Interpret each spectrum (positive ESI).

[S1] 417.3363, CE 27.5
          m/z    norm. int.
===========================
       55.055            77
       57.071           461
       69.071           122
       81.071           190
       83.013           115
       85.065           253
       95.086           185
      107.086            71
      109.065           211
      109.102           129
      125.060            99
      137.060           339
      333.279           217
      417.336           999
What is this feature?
The ion is C27H45O3+. (p = 1.00).
Assigned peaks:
- 417.336 precursor
- 333.279 C22H37O2+
- 137.060 C8H9O2+
- 125.060 C7H9O2+
- 109.102 C8H13+
- 109.065 C7H9O+
- 107.086 C8H11+
- 95.086 C7H11+
- 85.065 C5H9O+
- 83.013 C4H3O2+
- 81.071 C6H9+
- 69.071 C5H9+
- 57.071 C4H9+
- 55.055 C4H7+

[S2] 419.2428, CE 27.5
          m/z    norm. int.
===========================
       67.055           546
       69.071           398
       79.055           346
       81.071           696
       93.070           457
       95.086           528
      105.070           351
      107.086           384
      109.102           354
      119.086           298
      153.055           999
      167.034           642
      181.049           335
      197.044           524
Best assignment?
The ion is C24H35O6+. (p = 0.99).
Assigned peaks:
- 197.044 C9H9O5+
- 181.049 C9H9O4+
- 167.034 C8H7O4+
- 153.055 C8H9O3+
- 119.086 C9H11+
- 109.102 C8H13+
- 107.086 C8H11+
- 105.070 C8H9+
- 95.086 C7H11+
- 93.070 C7H9+
- 81.071 C6H9+
- 79.055 C6H7+
- 69.071 C5H9+
- 67.055 C5H7+

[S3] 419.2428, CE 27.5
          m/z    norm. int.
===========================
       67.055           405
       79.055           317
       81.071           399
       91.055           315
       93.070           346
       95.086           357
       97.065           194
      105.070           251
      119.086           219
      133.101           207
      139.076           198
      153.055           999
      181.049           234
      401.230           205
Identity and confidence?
The ion is C24H35O6+. (p = 0.99).
Assigned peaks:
- 181.049 C9H9O4+
- 153.055 C8H9O3+
- 139.076 C8H11O2+
- 133.101 C10H13+
- 119.086 C9H11+
- 105.070 C8H9+
- 97.065 C6H9O+
- 95.086 C7H11+
- 93.070 C7H9+
- 91.055 C7H7+
- 81.071 C6H9+
- 79.055 C6H7+
- 67.055 C5H7+

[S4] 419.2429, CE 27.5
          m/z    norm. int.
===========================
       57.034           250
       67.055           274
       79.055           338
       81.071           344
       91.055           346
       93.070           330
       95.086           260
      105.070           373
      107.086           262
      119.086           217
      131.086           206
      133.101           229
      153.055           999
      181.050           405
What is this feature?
The ion is C24H35O6+. (p = 0.99).
Assigned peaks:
- 181.050 C9H9O4+
- 153.055 C8H9O3+
- 133.101 C10H13+
- 131.086 C10H11+
- 119.086 C9H11+
- 107.086 C8H11+
- 105.070 C8H9+
- 95.086 C7H11+
- 93.070 C7H9+
- 91.055 C7H7+
- 81.071 C6H9+
- 79.055 C6H7+
- 67.055 C5H7+
- 57.034 C3H5O+

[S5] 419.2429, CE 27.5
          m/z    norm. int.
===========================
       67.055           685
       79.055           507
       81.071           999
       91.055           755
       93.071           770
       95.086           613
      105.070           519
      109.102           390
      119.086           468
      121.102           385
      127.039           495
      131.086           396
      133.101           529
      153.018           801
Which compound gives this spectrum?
The ion is C24H35O6+. (p = 0.99).
Assigned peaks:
- 153.018 C7H5O4+
- 133.101 C10H13+
- 131.086 C10H11+
- 127.039 C6H7O3+
- 121.102 C9H13+
- 119.086 C9H11+
- 109.102 C8H13+
- 105.070 C8H9+
- 95.086 C7H11+
- 93.071 C7H9+
- 91.055 C7H7+
- 81.071 C6H9+
- 79.055 C6H7+
- 67.055 C5H7+

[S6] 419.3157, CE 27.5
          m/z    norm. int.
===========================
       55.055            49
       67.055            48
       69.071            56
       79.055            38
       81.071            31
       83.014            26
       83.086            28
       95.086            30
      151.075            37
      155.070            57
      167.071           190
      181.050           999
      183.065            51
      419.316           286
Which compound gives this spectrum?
The ion is C26H43O4+. (p = 0.99).
Structure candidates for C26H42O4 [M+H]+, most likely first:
- CCCCCCCCC=CCCCCCCCC(=O)c1c(OC)cc(O)c(C)c1O: 0.12
- CCCCCCCCC=CCCCCCCCC(=O)c1c(O)c(C)c(O)c(C)c1O (in silico): 0.06
- CCCCC=CCCCCCCCCCCCCCC1=C(O)C(=O)C(C)=C(O)C1=O: 0.05
- CCCCCCCCCCCCCCCC1CC(=O)c2c(O)c(C)c(O)c(C)c2O1 (in silico): 0.04
- something else: 0.73
Assigned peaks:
- 419.316 precursor
- 183.065 C9H11O4+
- 181.050 C9H9O4+
- 167.071 C9H11O3+
- 155.070 C8H11O3+
- 69.071 C5H9+
- 67.055 C5H7+
- 55.055 C4H7+

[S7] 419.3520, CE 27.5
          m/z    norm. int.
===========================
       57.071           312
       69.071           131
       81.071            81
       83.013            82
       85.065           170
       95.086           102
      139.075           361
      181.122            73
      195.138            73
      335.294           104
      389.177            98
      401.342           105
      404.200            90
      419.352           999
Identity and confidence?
The ion is C27H47O3+. (p = 0.99).
Assigned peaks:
- 419.352 precursor
- 401.342 C27H45O2+
- 195.138 C12H19O2+
- 181.122 C11H17O2+
- 139.075 C8H11O2+
- 95.086 C7H11+
- 85.065 C5H9O+
- 83.013 C4H3O2+
- 81.071 C6H9+
- 69.071 C5H9+
- 57.071 C4H9+

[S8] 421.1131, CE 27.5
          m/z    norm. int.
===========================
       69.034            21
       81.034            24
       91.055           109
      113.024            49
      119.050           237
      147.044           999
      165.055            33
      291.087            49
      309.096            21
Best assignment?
C20H21O10+; most likely C20H20O10 as [M+H]+. No structure assigned. (p = 0.98).
Structure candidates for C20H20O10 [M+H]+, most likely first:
- O=C(C=Cc1ccc(O)cc1)OCC1OC(Oc2coccc2=O)C(O)C(O)C1O (in silico): 0.18
- something else: 0.82
Assigned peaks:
- 291.087 C15H15O6+
- 147.044 C9H7O2+
- 119.050 C8H7O+
- 113.024 C5H5O3+
- 91.055 C7H7+

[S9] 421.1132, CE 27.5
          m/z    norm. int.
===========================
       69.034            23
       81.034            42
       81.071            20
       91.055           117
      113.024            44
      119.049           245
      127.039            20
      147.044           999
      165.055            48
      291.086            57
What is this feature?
C20H21O10+; most likely C20H20O10 as [M+H]+. No structure assigned. Likely class: Cinnamic acids and derivatives. (p = 0.97).
Structure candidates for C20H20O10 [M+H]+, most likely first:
- O=C(C=Cc1ccc(O)cc1)OCC1OC(Oc2coccc2=O)C(O)C(O)C1O (in silico): 0.18
- something else: 0.82
Assigned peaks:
- 291.086 C15H15O6+
- 165.055 C9H9O3+
- 147.044 C9H7O2+
- 119.049 C8H7O+
- 113.024 C5H5O3+
- 91.055 C7H7+
- 81.034 C5H5O+

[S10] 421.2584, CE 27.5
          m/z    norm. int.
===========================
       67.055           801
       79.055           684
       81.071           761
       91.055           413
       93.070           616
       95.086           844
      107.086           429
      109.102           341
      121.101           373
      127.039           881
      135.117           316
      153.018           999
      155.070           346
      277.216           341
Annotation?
The ion is C24H37O6+. (p = 0.98).
Assigned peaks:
- 277.216 C18H29O2+
- 155.070 C8H11O3+
- 153.018 C7H5O4+
- 135.117 C10H15+
- 127.039 C6H7O3+
- 121.101 C9H13+
- 109.102 C8H13+
- 107.086 C8H11+
- 95.086 C7H11+
- 93.070 C7H9+
- 91.055 C7H7+
- 81.071 C6H9+
- 79.055 C6H7+
- 67.055 C5H7+

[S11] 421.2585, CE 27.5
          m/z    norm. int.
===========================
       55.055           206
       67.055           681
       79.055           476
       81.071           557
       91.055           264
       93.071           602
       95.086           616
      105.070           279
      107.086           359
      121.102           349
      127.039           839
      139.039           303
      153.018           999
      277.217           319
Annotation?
The ion is C24H37O6+. (p = 0.98).
Assigned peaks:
- 277.217 C18H29O2+
- 153.018 C7H5O4+
- 139.039 C7H7O3+
- 127.039 C6H7O3+
- 121.102 C9H13+
- 107.086 C8H11+
- 105.070 C8H9+
- 95.086 C7H11+
- 93.071 C7H9+
- 91.055 C7H7+
- 81.071 C6H9+
- 79.055 C6H7+
- 67.055 C5H7+
- 55.055 C4H7+

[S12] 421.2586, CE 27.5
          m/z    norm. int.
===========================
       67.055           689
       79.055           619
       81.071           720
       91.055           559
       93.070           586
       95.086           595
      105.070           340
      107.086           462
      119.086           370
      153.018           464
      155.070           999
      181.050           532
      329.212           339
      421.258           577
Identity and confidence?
The ion is C24H37O6+. (p = 0.98).
Assigned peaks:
- 421.258 precursor
- 329.212 C21H29O3+
- 181.050 C9H9O4+
- 155.070 C8H11O3+
- 153.018 C7H5O4+
- 119.086 C9H11+
- 107.086 C8H11+
- 105.070 C8H9+
- 95.086 C7H11+
- 93.070 C7H9+
- 91.055 C7H7+
- 81.071 C6H9+
- 79.055 C6H7+
- 67.055 C5H7+

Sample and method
Study organism: Syzygium hancei
Mass spectrometer: Q Exactive
Title: Reference metabolome of Syzygium hancei, several tissues, redundant spectra removed
